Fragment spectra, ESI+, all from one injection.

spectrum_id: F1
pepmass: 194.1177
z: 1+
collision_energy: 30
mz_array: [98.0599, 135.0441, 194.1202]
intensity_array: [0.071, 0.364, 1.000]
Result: Composition C11H16NO2+; not identified further. Retention 12.8 min.
Peak assignments: m/z 135.0441 C8H7O2+ (loss of C3H9N) | m/z 98.0599 C5H8NO+ (loss of C6H8O)

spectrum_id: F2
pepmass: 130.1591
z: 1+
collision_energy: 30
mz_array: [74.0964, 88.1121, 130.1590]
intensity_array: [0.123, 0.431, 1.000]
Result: Composition C8H20N+; not identified further. Likely class: Organonitrogen compounds. Retention 12.9 min.
Peak assignments: m/z 130.1590 C8H20N+ precursor | m/z 88.1121 C5H14N+ (loss of C3H6) | m/z 74.0964 C4H12N+ (loss of C4H8)

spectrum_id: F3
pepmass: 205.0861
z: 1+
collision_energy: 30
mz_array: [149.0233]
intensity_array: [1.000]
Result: Composition C12H13O3+; not identified further. Retention 12.8 min.
Peak assignments: m/z 149.0233 C8H5O3+ (loss of C4H8)

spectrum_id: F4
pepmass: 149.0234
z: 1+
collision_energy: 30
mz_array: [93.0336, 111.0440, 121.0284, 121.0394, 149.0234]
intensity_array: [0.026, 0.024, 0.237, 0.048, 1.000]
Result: Composition C8H5O3+; not identified further. Retention 12.9 min.
Peak assignments: m/z 149.0234 C8H5O3+ precursor | m/z 121.0284 C7H5O2+ (loss of CO) | m/z 93.0336 C6H5O+ (loss of C2O2)

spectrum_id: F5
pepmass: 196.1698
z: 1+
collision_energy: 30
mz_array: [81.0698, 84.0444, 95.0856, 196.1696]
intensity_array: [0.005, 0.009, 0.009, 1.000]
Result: Composition C12H22NO+; not identified further. Retention 12.9 min.
Peak assignments: m/z 196.1696 C12H22NO+ precursor | m/z 95.0856 C7H11+ | m/z 84.0444 C4H6NO+ | m/z 81.0698 C6H9+

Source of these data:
Species: Homo sapiens
Acquired on: Thermo Q Exactive HF hybrid Orbitrap
Method: reversed phase C18, positive mode
Genotype: HADHA mutant
Time: 12 days
Treatment: fatty acid supplementation
Material: iPSC-derived cardiomyocytes
Mass range: lowmz
Dataset: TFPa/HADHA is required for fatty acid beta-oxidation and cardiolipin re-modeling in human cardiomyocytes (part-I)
